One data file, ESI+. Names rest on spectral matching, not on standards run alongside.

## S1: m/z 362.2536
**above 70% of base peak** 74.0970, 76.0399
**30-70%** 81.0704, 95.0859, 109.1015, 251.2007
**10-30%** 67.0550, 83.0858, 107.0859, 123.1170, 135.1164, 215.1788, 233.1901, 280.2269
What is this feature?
Fragment formulas: 251.2007 C16H27O2+, 109.1015 C8H13+, 95.0859 C7H11+, 81.0704 C6H9+, 76.0399 C2H6NO2+, 74.0970 C4H12N+. Ion C18H36NO6+, likely [M+H]+ of C18H35NO6; structure open. Class: Carboxylic acids and derivatives. Eluted at 288 s.
Chance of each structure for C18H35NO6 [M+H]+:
  O=C(O)CNC(=O)CCCCCCCC(O)C(O)CCCCCCO (in silico) 0.16
  not listed 0.84

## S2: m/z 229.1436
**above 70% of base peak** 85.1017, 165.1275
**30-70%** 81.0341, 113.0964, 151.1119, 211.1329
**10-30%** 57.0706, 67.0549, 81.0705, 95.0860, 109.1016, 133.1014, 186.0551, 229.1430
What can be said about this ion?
Fragment formulas: 211.1329 C12H19O3+, 165.1275 C11H17O+, 85.1017 C6H13+. Ion C12H21O4+, likely [M+H]+ of C12H20O4; structure open. Eluted at 286 s.

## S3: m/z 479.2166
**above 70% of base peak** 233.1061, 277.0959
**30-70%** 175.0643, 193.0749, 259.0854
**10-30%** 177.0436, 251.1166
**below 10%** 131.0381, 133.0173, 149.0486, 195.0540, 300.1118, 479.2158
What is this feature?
Unassigned. Eluted at 284 s.

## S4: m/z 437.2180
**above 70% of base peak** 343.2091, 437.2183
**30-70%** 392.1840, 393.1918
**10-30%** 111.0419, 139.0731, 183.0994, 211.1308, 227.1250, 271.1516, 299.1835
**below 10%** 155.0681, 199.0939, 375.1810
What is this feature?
No annotation. Eluted at 293 s.

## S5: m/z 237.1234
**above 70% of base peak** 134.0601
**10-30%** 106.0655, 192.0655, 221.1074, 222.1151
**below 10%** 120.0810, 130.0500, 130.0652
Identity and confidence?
Main product ions: 192.0655 C10H10NO3+, 134.0601 C8H8NO+, 106.0655 C7H8N+. Ion formula C12H17N2O3+; adduct and structure open. Eluted at 294 s.

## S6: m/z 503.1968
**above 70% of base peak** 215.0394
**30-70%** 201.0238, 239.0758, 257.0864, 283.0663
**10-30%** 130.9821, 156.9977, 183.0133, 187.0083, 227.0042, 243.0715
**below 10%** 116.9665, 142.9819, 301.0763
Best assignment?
Unassigned. Eluted at 284 s.

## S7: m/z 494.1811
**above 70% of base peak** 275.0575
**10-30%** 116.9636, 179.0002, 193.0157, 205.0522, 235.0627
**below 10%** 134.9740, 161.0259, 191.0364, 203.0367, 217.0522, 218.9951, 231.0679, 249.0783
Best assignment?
Unassigned. Eluted at 284 s.

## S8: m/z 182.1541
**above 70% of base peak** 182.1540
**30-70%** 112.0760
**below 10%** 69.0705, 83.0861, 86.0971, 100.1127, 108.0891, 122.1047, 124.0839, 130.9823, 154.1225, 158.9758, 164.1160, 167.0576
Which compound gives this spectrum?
Main product ions: 154.1225 C9H16NO+, 112.0760 C6H10NO+, 100.1127 C6H14N+, 86.0971 C5H12N+, 83.0861 C6H11+, 69.0705 C5H9+. Ion formula C11H20NO+; adduct and structure open. Possibly formed in the source. Eluted at 293 s.

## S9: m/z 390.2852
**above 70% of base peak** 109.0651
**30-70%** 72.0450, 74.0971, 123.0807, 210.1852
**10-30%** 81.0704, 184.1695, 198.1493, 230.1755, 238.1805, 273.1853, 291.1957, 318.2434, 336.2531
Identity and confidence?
Assigned ions: 123.0807 C8H11O+, 109.0651 C7H9O+, 74.0971 C4H12N+. Ion C20H40NO6+, likely [M+H]+ of C20H39NO6; structure open. Eluted at 291 s.

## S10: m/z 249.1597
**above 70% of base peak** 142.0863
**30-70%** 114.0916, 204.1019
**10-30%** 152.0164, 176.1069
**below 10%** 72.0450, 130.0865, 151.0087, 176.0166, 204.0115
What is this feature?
Peaks explained: 204.1019 C12H14NO2+, 176.1069 C11H14NO+, 142.0863 C7H12NO2+, 130.0865 C6H12NO2+, 114.0916 C6H12NO+, 72.0450 C3H6NO+. Ion formula C14H21N2O2+; adduct and structure open. Eluted at 296 s.

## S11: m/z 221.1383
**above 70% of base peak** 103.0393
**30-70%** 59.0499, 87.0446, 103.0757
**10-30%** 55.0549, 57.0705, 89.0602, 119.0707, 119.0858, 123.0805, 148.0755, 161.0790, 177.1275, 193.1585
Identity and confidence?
Peaks explained: 103.0757 C5H11O2+, 103.0393 C4H7O3+, 87.0446 C4H7O2+, 59.0499 C3H7O+. Ion C10H21O5+, likely [M+H]+ of C10H20O5; structure open. Eluted at 298 s.
Chance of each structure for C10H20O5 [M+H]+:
  2-[2-(2-butoxyethoxy)ethoxy]acetic acid, CCCCOCCOCCOCC(=O)O 0.19
  CCCCOCCOCCOC(=O)CO (in silico) 0.03
  not listed 0.78

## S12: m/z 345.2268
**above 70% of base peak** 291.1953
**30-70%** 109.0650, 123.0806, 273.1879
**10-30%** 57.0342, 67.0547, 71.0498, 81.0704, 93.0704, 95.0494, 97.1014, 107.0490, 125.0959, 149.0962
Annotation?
Main product ions: 291.1953 C18H27O3+, 109.0650 C7H9O+. Ion C18H33O6+, likely [M+H]+ of C18H32O6; structure open. Eluted at 302 s.
Chance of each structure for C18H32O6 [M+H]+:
  delta14-9-PhytoF, CCC(O)C=CC(O)C1CC(O)C(CCCCCCCC(=O)O)O1 0.08
  FA 18:2+4O, CCC(O)C1CC(O)C(C=CC(O)CCCCCCCC(=O)O)O1 0.05
  delta14-10-PhytoF, CCC(O)C=CC1OC(C(O)CCCCCCCC(=O)O)CC1O 0.04
  not listed 0.83

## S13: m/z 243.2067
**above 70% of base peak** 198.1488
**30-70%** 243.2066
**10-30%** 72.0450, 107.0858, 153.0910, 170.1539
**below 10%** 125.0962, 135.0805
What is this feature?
Assigned ions: 198.1488 C11H20NO2+, 170.1539 C10H20NO+, 125.0962 C8H13O+, 107.0858 C8H11+, 72.0450 C3H6NO+. Ion C13H27N2O2+, likely [M+H]+ of C13H26N2O2; structure open. Class: Fatty Acyls. Eluted at 292 s.
Chance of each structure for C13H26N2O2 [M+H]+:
  N,N,N',N'-tetramethylnonanediamide, CN(C)C(=O)CCCCCCCC(=O)N(C)C 0.41
  not listed 0.59

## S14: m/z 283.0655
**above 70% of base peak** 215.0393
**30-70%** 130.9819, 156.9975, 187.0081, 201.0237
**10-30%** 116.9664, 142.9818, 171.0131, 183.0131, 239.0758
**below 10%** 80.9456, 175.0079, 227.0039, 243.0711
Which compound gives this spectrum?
Not annotated. Eluted at 282 s.

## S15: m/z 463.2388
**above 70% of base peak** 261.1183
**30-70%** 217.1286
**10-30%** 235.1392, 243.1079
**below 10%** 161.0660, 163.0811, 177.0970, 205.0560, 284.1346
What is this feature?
Unknown. Eluted at 284 s.

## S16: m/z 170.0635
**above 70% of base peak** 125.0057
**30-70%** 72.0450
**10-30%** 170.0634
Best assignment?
Peaks explained: 125.0057 C6H5OS+, 72.0450 C3H6NO+. Ion C8H12NOS+, likely [M+H]+ of C8H11NOS; structure open. Class: Thiophenes. Eluted at 293 s.
Chance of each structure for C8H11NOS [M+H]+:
  N,N,5-trimethylthiophene-2-carboxamide, Cc1ccc(C(=O)N(C)C)s1 0.06
  N,N,4-trimethylthiophene-2-carboxamide, Cc1csc(C(=O)N(C)C)c1 0.04
  not listed 0.90

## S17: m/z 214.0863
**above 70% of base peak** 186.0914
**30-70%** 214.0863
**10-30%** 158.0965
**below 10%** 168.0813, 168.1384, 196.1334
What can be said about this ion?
Peaks explained: 186.0914 C12H12NO+, 158.0965 C11H12N+. Ion formula C13H12NO2+; adduct and structure open. Eluted at 299 s.

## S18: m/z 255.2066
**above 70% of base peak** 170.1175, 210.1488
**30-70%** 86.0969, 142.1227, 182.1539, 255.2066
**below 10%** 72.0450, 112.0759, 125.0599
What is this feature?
Fragment formulas: 210.1488 C12H20NO2+, 170.1175 C9H16NO2+, 142.1227 C8H16NO+, 86.0969 C5H12N+. Ion formula C14H27N2O2+; adduct and structure open. Eluted at 302 s.

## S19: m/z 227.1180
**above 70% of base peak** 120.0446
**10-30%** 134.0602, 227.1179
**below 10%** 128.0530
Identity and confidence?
Assigned ions: 134.0602 C8H8NO+, 120.0446 C7H6NO+. Ion formula C14H15N2O+; adduct and structure open. Eluted at 291 s.

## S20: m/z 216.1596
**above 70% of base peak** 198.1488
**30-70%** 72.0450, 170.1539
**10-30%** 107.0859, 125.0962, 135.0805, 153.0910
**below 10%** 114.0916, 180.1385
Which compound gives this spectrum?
Main product ions: 198.1488 C11H20NO2+, 170.1539 C10H20NO+, 72.0450 C3H6NO+. Ion C11H22NO3+, likely [M+H]+ of C11H21NO3; structure open. Class: Fatty Acyls. Eluted at 286 s.
Chance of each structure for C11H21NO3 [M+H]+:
  CN(C)C(=O)CCCCCCCC(=O)O (in silico) 0.22
  not listed 0.78

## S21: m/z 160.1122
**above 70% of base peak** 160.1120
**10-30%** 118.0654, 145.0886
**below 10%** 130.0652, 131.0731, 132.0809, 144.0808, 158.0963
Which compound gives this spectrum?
Peaks explained: 144.0808 C10H10N+, 132.0809 C9H10N+, 130.0652 C9H8N+, 118.0654 C8H8N+. Ion formula C11H14N+; adduct and structure open. Eluted at 291 s.

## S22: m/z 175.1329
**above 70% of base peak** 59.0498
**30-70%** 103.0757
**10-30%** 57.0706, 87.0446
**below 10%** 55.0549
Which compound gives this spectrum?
Main product ions: 103.0757 C5H11O2+, 59.0498 C3H7O+. Ion formula C9H19O3+; adduct and structure open. Eluted at 283 s.

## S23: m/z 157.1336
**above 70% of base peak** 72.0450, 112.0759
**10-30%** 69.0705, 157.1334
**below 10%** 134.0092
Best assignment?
Fragments: 112.0759 C6H10NO+, 72.0450 C3H6NO+. Ion C8H17N2O+, likely [M+H]+ of C8H16N2O; structure open. Eluted at 299 s.
Chance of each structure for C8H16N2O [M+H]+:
  N,N-dimethylpiperidine-1-carboxamide, CN(C)C(=O)N1CCCCC1 0.43
  not listed 0.57

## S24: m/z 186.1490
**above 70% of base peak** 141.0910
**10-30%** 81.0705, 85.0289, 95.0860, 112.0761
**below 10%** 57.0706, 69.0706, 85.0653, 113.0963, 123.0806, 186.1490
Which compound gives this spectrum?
Fragment formulas: 141.0910 C8H13O2+, 95.0860 C7H11+, 81.0705 C6H9+. Ion formula C10H20NO2+; adduct and structure open. Eluted at 290 s.

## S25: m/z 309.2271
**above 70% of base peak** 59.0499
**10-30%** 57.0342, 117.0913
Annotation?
Ion C15H33O6+, likely [M+H]+ of C15H32O6; structure open. Class: Organooxygen compounds. Eluted at 286 s.
Chance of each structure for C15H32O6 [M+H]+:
  PPG (5), CC(O)COC(C)COC(C)COC(C)COC(C)CO 0.28
  CC(O)COCC(C)OC(C)COCC(C)OC(C)CO 0.08
  CC(O)COC(C)COCC(C)OCC(C)OCC(C)O 0.04
  OCCCOCCCOCCCOCCCOCCCO 0.03
  not listed 0.57

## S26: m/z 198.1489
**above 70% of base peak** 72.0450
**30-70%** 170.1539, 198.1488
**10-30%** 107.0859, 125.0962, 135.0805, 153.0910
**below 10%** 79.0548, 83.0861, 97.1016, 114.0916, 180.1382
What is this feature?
Main product ions: 170.1539 C10H20NO+, 107.0859 C8H11+, 72.0450 C3H6NO+. Ion formula C11H20NO2+; adduct and structure open. Eluted at 285 s.

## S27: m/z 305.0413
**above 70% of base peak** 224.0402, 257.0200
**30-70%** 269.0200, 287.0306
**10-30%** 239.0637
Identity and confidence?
Peaks explained: 287.0306 C14H11N2OS2+, 269.0200 C14H9N2S2+, 257.0200 C13H9N2S2+. Ion C14H13N2O2S2+, likely [M+H]+ of C14H12N2O2S2; structure open. Eluted at 300 s.
Chance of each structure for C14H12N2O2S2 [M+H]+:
  [7-(hydroxymethylsulfanyl)phenazin-2-yl]sulfanylmethanol, OCSc1ccc2nc3cc(SCO)ccc3nc2c1 0.24
  not listed 0.76

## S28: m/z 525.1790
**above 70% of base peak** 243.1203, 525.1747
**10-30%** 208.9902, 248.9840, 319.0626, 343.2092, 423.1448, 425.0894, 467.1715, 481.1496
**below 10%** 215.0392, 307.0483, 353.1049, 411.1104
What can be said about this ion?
Unknown. Eluted at 285 s.

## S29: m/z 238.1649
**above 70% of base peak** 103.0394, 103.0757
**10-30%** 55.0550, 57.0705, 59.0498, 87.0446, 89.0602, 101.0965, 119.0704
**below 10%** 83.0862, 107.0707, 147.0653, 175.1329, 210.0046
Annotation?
Peaks explained: 103.0757 C5H11O2+, 103.0394 C4H7O3+. Ion C10H24NO5+, likely [M+NH4]+ of C10H20O5; structure open. Class: Carboxylic acids and derivatives. Eluted at 283 s.
Chance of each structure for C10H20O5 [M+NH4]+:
  2-[2-(2-butoxyethoxy)ethoxy]acetic acid, CCCCOCCOCCOCC(=O)O 0.42
  not listed 0.58

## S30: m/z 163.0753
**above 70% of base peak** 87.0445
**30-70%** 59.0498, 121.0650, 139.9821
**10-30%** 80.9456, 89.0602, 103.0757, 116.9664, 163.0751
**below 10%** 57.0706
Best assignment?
Main product ions: 87.0445 C4H7O2+, 59.0498 C3H7O+. Ion formula C10H11O2+; adduct and structure open. Eluted at 301 s.

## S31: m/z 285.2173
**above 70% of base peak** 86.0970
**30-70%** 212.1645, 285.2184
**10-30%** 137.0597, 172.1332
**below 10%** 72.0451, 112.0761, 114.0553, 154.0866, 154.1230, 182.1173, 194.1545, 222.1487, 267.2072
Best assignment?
Ion formula C15H29N2O3+; adduct and structure open. Eluted at 290 s.

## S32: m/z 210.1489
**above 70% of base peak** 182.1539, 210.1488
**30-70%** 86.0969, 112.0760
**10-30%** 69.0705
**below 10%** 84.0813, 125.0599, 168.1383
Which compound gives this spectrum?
Fragment formulas: 182.1539 C11H20NO+, 112.0760 C6H10NO+, 86.0969 C5H12N+, 69.0705 C5H9+. Ion formula C12H20NO2+; adduct and structure open. Eluted at 292 s.

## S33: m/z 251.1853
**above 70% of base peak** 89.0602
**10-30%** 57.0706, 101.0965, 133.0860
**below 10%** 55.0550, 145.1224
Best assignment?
Main product ions: 133.0860 C6H13O3+, 101.0965 C6H13O+, 89.0602 C4H9O2+, 57.0706 C4H9+. Neutral formula C12H26O5 ([M+H]+); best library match Tetraethyleneglycol monobutyl ether, SMILES CCCCOCCOCCOCCOCCO. Eluted at 287 s.

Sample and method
Acquired on: Q Exactive HF
Preparation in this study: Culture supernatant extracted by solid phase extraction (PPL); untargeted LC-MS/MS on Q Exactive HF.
Extract: solid phase extraction (PPL)
Material: culture supernatant
Title: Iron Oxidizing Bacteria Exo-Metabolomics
